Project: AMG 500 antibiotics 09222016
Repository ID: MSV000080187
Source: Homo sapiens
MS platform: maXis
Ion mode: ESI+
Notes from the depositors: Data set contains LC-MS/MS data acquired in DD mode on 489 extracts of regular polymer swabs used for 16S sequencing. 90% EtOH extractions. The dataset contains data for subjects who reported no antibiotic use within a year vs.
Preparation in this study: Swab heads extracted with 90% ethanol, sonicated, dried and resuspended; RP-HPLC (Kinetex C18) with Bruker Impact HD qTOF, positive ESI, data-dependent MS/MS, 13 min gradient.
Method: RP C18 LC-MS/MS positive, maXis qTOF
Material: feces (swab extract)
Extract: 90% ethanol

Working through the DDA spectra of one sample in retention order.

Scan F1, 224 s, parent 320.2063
1. 81.070 410 = C6H9+
2. 82.074 86
3. 85.064 101 = C5H9O+
4. 93.068 77
5. 109.098 91
6. 121.101 128 = C9H13+
7. 123.116 999 = C9H15+
8. 152.077 71
9. 163.151 189
10. 179.143 191 = C12H19O+
11. 181.157 236 = C12H21O+
12. 183.139 79
13. 243.158 343 = C13H23O4+ (C2H7NO2 lost)
14. 261.144 98
Identity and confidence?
Ion C15H30NO6+, likely [M+NH4]+ of C15H26O6; structure open. (p = 0.94)

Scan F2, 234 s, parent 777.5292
1. 133.101 45 = C10H13+
2. 145.101 67 = C11H13+
3. 147.117 198 = C11H15+
4. 199.148 62 = C15H19+
5. 213.163 49 = C16H21+
6. 307.243 70
7. 325.253 498
8. 326.257 91
9. 335.238 56
10. 353.248 216
11. 371.257 999 = C24H35O3+
12. 372.261 235
13. 389.268 779 = C24H37O4+
14. 390.271 153
Identity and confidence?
Composition C48H73O8+; not identified further. Class: Steroids and steroid derivatives. (p = 1.00)

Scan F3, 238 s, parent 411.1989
1. 79.054 30 = C6H7+
2. 93.070 43 = C7H9+
3. 107.086 59 = C8H11+
4. 109.099 29
5. 121.101 54 = C9H13+
6. 133.100 22 = C10H13+
7. 149.131 174 = C11H17+
8. 150.134 24
9. 291.157 35 = C17H23O4+
10. 349.200 42
11. 351.179 359 = C19H27O6+ (H5NaO2 lost)
12. 352.183 43
13. 409.218 190
14. 411.199 999 = C19H32NaO8+ (precursor)
Which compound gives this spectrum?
Ion C19H32NaO8+, likely [M+Na]+ of C19H32O8; structure open. Class: Carboxylic acids and derivatives. (p = 0.96)

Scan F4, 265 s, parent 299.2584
1. 81.072 261
2. 83.084 328 = C6H11+
3. 93.066 167
4. 95.085 999 = C7H11+
5. 97.100 266 = C7H13+
6. 123.116 227 = C9H15+
7. 125.132 207 = C9H17+
8. 137.134 199
9. 165.165 159
10. 177.163 148
11. 221.228 423
12. 239.236 245 = C16H31O+ (C2H4O2 lost)
13. 257.241 129
14. 263.234 157 = C18H31O+ (2 H2O lost)
Identity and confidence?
Composition C18H35O3+; not identified further. (p = 0.97)

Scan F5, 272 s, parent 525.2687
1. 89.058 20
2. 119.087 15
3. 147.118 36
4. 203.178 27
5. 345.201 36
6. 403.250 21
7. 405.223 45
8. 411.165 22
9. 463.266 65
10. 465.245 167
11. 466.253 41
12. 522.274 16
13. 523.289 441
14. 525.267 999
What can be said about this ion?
Unknown.

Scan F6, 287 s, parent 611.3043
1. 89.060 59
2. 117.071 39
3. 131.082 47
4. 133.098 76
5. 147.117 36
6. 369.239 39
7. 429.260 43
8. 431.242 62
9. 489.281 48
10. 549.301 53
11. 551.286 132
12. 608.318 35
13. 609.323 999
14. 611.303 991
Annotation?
Not annotated.

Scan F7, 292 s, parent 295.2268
1. 79.053 262
2. 81.069 346 = C6H9+
3. 91.054 204 = C7H7+
4. 93.068 433
5. 95.085 296 = C7H11+
6. 99.079 748 = C6H11O+
7. 109.103 206
8. 121.100 312 = C9H13+
9. 135.119 217
10. 141.092 135
11. 179.142 925 = C12H19O+
12. 181.049 233
13. 277.215 999 = C18H29O2+ (H2O lost)
14. 278.223 145 = C18H30O2+•
Best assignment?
Composition C18H31O3+; not identified further. (p = 1.00)

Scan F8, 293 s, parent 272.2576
1. 81.068 139 = C6H9+
2. 95.083 268
3. 111.102 93
4. 123.082 105
5. 123.116 274 = C9H15+
6. 141.129 113
7. 151.147 115
8. 207.208 101
9. 212.235 155
10. 217.191 131
11. 230.247 914 = C14H32NO+ (C2H2O lost)
12. 253.218 93
13. 255.256 97
14. 272.256 999 = C16H34NO2+ (precursor)
What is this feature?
Composition C16H34NO2+; not identified further. (p = 0.98)

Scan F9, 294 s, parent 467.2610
1. 93.068 7
2. 95.085 24 = C7H11+
3. 109.100 16 = C8H13+
4. 135.117 7 = C10H15+
5. 149.130 10
6. 205.197 8
7. 347.221 43 = C21H31O4+
8. 348.227 7
9. 353.154 16 = C16H26NaO7+
10. 405.262 18
11. 407.239 122
12. 408.242 19
13. 465.278 97
14. 467.261 999 = C23H40NaO8+ (precursor)
Annotation?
Ion C23H40NaO8+, likely [M+Na]+ of C23H40O8; structure open. (p = 0.93)

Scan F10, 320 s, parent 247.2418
1. 79.053 115 = C6H7+
2. 81.069 128 = C6H9+
3. 93.069 147 = C7H9+
4. 95.085 107 = C7H11+
5. 107.085 116 = C8H11+
6. 121.101 177 = C9H13+
7. 123.116 69 = C9H15+
8. 135.116 230 = C10H15+
9. 149.132 101 = C11H17+ (C7H14 lost)
10. 163.147 124 = C12H19+ (C6H12 lost)
11. 165.162 56 = C12H21+ (C6H10 lost)
12. 177.164 75
13. 191.177 55
14. 247.242 999 = C18H31+ (precursor)
Identity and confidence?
Composition C18H31+; not identified further. (p = 1.00)

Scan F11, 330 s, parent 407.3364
1. 85.100 188 = C6H13+
2. 89.059 999
3. 99.116 61 = C7H15+
4. 107.069 40
5. 113.133 56 = C8H17+
6. 133.085 612
7. 134.091 51
8. 151.095 81 = C6H15O4+
9. 169.194 121 = C12H25+
10. 177.111 196
11. 195.120 52
12. 239.148 312 = C10H23O6+
13. 257.248 50
14. 407.334 125 = C22H47O6+ (precursor)
What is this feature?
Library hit: Laureth-5; C22H46O6; [M+H]+; CCCCCCCCCCCCOCCOCCOCCOCCOCCO. The spectrum does not place double bonds or branches. Compound class: Organooxygen compounds.

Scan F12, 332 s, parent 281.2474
1. 79.053 136 = C6H7+
2. 81.069 521 = C6H9+
3. 83.085 293 = C6H11+
4. 95.085 389 = C7H11+
5. 97.100 265 = C7H13+
6. 107.085 245 = C8H11+
7. 109.101 168 = C8H13+
8. 111.115 123
9. 123.116 299 = C9H15+
10. 141.127 999 = C9H17O+
11. 235.240 98 = C17H31+ (CH2O2 lost)
12. 245.227 136
13. 253.252 188 = C17H33O+ (CO lost)
14. 263.237 104 = C18H31O+ (H2O lost)
Which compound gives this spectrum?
Composition C18H33O2+; not identified further. (p = 1.00)
